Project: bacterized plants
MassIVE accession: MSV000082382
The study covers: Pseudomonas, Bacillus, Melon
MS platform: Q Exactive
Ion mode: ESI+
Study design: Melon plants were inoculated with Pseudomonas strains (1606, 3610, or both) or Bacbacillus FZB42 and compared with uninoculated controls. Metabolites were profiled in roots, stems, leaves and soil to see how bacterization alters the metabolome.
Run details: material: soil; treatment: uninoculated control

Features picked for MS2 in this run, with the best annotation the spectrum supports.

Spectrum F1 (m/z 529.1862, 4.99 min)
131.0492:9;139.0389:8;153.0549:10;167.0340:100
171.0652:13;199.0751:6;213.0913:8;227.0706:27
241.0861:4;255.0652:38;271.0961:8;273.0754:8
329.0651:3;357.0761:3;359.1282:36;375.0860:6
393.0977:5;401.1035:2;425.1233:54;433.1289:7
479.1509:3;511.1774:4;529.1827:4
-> Likely formula C31H28O8 ([M+H]+, ion C31H29O8+).
Fragment ions: 131.0492 = C9H7O+; 139.0389 = C7H7O3+; 153.0549 = C8H9O3+; 167.0340 = C8H7O4+; 171.0652 = C8H11O4+; 199.0751 = C13H11O2+; 213.0913 = C14H13O2+; 227.0706 = C14H11O3+; 241.0861 = C15H13O3+; 255.0652 = C15H11O4+; 271.0961 = C16H15O4+; 273.0754 = C15H13O5+; 359.1282 = C23H19O4+; 375.0860 = C22H15O6+; 393.0977 = C22H17O7+; 425.1233 = C23H21O8+; 433.1289 = C25H21O7+ (loss of C6H8O); 511.1774 = C31H27O7+ (loss of H2O); 529.1827 = precursor

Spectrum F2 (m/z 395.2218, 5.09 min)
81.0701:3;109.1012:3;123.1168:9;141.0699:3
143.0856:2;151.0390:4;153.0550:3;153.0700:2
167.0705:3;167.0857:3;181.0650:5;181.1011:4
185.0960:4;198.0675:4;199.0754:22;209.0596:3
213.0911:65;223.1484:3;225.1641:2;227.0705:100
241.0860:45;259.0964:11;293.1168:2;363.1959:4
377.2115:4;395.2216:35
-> The ion is C25H31O4+.
Fragment ions: 123.1168 = C9H15+; 151.0390 = C8H7O3+; 181.0650 = C13H9O+; 199.0754 = C13H11O2+; 213.0911 = C14H13O2+; 227.0705 = C14H11O3+; 241.0860 = C15H13O3+; 259.0964 = C15H15O4+; 377.2115 = C25H29O3+ (loss of H2O); 395.2216 = precursor

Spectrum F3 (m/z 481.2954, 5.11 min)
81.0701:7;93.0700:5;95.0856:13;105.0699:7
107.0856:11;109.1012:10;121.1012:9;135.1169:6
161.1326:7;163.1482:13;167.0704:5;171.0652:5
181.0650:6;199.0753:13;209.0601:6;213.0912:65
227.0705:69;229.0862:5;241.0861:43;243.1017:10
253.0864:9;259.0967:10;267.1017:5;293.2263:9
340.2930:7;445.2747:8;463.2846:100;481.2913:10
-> The ion is C30H41O5+.
Fragment ions: 81.0701 = C6H9+; 93.0700 = C7H9+; 95.0856 = C7H11+; 105.0699 = C8H9+; 107.0856 = C8H11+; 109.1012 = C8H13+; 121.1012 = C9H13+; 135.1169 = C10H15+; 161.1326 = C12H17+; 163.1482 = C12H19+; 167.0704 = C9H11O3+; 171.0652 = C8H11O4+; 181.0650 = C13H9O+; 199.0753 = C13H11O2+; 209.0601 = C14H9O2+; 213.0912 = C14H13O2+; 227.0705 = C14H11O3+; 229.0862 = C14H13O3+; 241.0861 = C15H13O3+; 243.1017 = C15H15O3+; 253.0864 = C16H13O3+; 259.0967 = C15H15O4+; 267.1017 = C17H15O3+; 293.2263 = C22H29+; 445.2747 = C30H37O3+ (loss of 2 H2O); 463.2846 = C30H39O4+ (loss of H2O); 481.2913 = precursor

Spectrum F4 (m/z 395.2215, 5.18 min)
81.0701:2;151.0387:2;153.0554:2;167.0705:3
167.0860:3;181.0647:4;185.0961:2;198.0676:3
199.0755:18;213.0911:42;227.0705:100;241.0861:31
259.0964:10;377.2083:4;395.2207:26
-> The ion is C25H31O4+.
Fragment ions: 181.0647 = C13H9O+; 199.0755 = C13H11O2+; 213.0911 = C14H13O2+; 227.0705 = C14H11O3+; 241.0861 = C15H13O3+; 259.0964 = C15H15O4+; 395.2207 = precursor

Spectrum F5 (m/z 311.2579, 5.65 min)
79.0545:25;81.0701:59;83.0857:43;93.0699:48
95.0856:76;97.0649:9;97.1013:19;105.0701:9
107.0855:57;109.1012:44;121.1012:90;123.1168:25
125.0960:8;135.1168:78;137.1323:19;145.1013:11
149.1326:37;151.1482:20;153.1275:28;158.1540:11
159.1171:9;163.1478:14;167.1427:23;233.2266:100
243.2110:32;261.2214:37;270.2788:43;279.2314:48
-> The ion is C19H35O3+.
Fragment ions: 79.0545 = C6H7+; 81.0701 = C6H9+; 83.0857 = C6H11+; 93.0699 = C7H9+; 95.0856 = C7H11+; 97.0649 = C6H9O+; 97.1013 = C7H13+; 105.0701 = C8H9+; 107.0855 = C8H11+; 109.1012 = C8H13+; 121.1012 = C9H13+; 123.1168 = C9H15+; 125.0960 = C8H13O+; 135.1168 = C10H15+; 137.1323 = C10H17+; 145.1013 = C11H13+; 149.1326 = C11H17+; 151.1482 = C11H19+; 153.1275 = C10H17O+; 159.1171 = C12H15+; 163.1478 = C12H19+; 167.1427 = C11H19O+; 233.2266 = C17H29+ (loss of C2H6O3); 243.2110 = C18H27+ (loss of CH8O3); 261.2214 = C18H29O+ (loss of CH6O2); 279.2314 = C18H31O2+ (loss of CH4O)

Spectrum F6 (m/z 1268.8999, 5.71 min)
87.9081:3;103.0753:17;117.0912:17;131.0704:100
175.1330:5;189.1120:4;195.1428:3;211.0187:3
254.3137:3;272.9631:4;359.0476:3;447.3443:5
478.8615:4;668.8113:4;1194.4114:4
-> No annotation.

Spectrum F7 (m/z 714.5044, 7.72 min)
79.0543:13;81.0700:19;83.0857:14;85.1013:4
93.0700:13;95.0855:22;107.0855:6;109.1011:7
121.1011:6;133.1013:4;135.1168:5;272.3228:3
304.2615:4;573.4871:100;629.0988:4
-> Lipid: PE 34:3 (C39H72NO8P, [M+H]+).
Fragment ions: 79.0543 = C6H7+; 81.0700 = C6H9+; 83.0857 = C6H11+; 93.0700 = C7H9+; 95.0855 = C7H11+; 107.0855 = C8H11+; 109.1011 = C8H13+; 121.1011 = C9H13+; 133.1013 = C10H13+; 135.1168 = C10H15+; 573.4871 = C37H65O4+

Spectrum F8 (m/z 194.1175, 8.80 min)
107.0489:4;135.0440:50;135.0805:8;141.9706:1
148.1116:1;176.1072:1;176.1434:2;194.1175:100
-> The ion is C11H16NO2+.
Fragment ions: 107.0489 = C7H7O+ (loss of C4H9NO); 135.0440 = C8H7O2+ (loss of C3H9N); 135.0805 = C9H11O+ (loss of C2H5NO); 194.1175 = precursor
